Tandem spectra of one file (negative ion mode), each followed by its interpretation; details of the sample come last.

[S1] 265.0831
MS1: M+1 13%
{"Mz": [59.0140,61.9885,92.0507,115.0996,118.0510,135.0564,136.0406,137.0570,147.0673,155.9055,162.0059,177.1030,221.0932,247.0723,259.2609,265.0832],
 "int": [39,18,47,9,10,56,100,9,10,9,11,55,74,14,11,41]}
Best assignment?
Ion formula C12H13N2O5-; adduct and structure open. Eluted at 6.6 min. Collision energy 77.

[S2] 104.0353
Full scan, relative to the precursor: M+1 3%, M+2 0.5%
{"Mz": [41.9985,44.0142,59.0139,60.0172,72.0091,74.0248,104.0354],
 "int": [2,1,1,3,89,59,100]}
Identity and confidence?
Ion formula C3H6NO3-; adduct and structure open. Eluted at 6.8 min. Collision energy 77.

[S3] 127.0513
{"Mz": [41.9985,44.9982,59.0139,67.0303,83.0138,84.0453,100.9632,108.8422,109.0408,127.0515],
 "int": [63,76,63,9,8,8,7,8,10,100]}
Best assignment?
Ion formula C5H7N2O2-; adduct and structure open. Eluted at 6.8 min. Collision energy 77.

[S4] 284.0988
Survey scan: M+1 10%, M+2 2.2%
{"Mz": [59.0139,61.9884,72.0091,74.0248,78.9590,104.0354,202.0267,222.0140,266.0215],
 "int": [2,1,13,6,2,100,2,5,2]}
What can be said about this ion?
Ion formula probably C9H18NO9-. Likely class: Carboxylic acids and derivatives. Eluted at 7.1 min. Collision energy 77.

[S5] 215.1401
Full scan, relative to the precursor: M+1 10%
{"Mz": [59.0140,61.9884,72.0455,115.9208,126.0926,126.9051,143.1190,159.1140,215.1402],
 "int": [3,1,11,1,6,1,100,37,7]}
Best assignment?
C10H19N2O3-; most likely C10H20N2O3 as [M-H]-. No structure assigned. Eluted at 6.8 min. Collision energy 77.

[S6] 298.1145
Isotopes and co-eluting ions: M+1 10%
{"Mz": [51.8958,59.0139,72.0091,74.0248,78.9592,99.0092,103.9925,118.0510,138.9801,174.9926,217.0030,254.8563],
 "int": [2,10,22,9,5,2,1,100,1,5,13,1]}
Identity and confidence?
Ion formula C10H20NO9-; adduct and structure open. Eluted at 7.1 min. Collision energy 77.

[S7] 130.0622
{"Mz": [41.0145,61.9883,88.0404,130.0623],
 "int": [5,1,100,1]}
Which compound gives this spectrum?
C4H8N3O2-; most likely C4H9N3O2 as [M-H]-. No structure assigned. Likely class: Carboxylic acids and derivatives. Eluted at 6.4 min. Collision energy 77.
Chance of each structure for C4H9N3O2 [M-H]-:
Creatine, CN(CC(=O)O)C(=N)N (42%)
2-carbamimidamidopropanoic acid, CC(NC(=N)N)C(=O)O (8%)
other (50%)

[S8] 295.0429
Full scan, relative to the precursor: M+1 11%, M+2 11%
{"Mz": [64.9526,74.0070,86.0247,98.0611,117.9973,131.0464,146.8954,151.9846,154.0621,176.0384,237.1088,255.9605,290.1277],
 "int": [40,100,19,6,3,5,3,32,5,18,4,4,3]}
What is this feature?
C9H15N2O5S2-; most likely C9H16N2O5S2 as [M-H]-. No structure assigned. Eluted at 6.9 min. Collision energy 77.
Chance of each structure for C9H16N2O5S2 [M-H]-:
CCC(=O)NC(CSSCC(N)C(=O)O)C(=O)O (in silico) (15%)
CC(=O)COC(=O)C(N)CSSCC(N)C(=O)O (6%)
other (79%)

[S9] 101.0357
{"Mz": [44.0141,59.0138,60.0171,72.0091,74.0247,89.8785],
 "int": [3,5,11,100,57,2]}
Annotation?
C3H5N2O2-; most likely C3H6N2O2 as [M-H]-. No structure assigned. Eluted at 7.1 min. Collision energy 77.
Chance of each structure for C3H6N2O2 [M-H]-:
Cycloserine, NC1CONC1=O (12%)
other (88%)

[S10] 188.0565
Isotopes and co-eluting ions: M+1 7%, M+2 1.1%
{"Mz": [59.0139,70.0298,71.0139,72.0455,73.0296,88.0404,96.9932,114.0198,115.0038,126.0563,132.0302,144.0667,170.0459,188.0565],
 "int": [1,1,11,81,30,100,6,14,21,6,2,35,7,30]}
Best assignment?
Ion formula C7H10NO5-; adduct and structure open. Eluted at 6.8 min. Collision energy 77.

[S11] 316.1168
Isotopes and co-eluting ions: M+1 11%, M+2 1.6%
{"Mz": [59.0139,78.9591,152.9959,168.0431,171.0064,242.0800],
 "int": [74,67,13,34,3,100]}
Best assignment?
Ion formula C10H23NO8P-; adduct and structure open. Eluted at 7.0 min. Collision energy 77.

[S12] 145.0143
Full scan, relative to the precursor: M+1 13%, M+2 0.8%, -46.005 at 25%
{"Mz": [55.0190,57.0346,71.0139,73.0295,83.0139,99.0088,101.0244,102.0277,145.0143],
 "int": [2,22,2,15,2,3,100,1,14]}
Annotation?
Ion formula C5H5O5-; adduct and structure open. Eluted at 6.7 min. Collision energy 77.

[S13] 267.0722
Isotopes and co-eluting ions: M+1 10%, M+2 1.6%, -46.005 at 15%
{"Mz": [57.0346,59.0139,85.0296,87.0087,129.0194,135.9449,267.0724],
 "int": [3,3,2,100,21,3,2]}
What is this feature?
Ion formula C9H15O9-; adduct and structure open. Eluted at 7.1 min. Collision energy 77.

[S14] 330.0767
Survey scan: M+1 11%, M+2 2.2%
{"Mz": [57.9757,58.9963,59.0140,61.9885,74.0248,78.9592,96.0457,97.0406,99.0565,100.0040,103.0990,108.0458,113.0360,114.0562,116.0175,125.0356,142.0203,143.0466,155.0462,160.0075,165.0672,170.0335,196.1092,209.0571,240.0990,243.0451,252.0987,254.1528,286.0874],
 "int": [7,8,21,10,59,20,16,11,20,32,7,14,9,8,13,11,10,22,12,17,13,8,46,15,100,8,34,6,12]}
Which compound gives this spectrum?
C12H16N3O6S-; most likely C12H17N3O6S as [M-H]-. No structure assigned. Likely class: Carboxylic acids and derivatives. Eluted at 7.0 min. Collision energy 77.

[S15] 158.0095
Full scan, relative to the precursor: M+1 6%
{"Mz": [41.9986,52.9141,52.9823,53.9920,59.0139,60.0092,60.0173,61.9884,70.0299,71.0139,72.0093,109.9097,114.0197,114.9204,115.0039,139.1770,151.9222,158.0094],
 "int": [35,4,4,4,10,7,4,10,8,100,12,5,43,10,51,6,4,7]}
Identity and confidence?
Ion formula C5H4NO5-; adduct and structure open. Eluted at 6.4 min. Collision energy 77.

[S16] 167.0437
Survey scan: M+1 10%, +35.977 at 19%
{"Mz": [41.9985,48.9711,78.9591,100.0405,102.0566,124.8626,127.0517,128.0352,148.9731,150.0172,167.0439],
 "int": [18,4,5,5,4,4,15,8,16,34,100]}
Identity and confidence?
C5H8N2NaO3-; most likely C5H10N2O3 as [M+Na-2H]-. No structure assigned. This ion alone may not settle the call. Eluted at 6.8 min. Collision energy 77.

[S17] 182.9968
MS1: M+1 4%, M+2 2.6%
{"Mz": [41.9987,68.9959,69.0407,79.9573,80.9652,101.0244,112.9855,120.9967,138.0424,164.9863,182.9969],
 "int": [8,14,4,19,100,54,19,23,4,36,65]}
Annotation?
Ion formula C4H7O6S-; adduct and structure open. Eluted at 6.9 min. Collision energy 77.

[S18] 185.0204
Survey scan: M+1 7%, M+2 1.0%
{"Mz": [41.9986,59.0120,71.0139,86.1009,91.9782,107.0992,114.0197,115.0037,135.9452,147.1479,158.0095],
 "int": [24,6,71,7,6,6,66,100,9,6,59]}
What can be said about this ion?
C6H5N2O5-; most likely C6H6N2O5 as [M-H]-. No structure assigned. Likely class: Carboxylic acids and derivatives. Eluted at 6.4 min. Collision energy 77.
Chance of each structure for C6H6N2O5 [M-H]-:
N#CC(=O)NC(CC(=O)O)C(=O)O (in silico) (20%)
[C-]#[N+]C(=O)NC(CC(=O)O)C(=O)O (in silico) (3%)
other (77%)

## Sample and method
Organism or sample type: Mus musculus
MS platform: Thermo orbitrap exploris 240
Study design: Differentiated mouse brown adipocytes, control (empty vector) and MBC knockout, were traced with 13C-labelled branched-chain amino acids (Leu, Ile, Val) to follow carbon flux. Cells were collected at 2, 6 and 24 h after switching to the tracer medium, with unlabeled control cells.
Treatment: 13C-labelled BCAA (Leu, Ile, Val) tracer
Time: 2 h
Genotype: MBC knockout
Material: differentiated brown adipocytes
Sample: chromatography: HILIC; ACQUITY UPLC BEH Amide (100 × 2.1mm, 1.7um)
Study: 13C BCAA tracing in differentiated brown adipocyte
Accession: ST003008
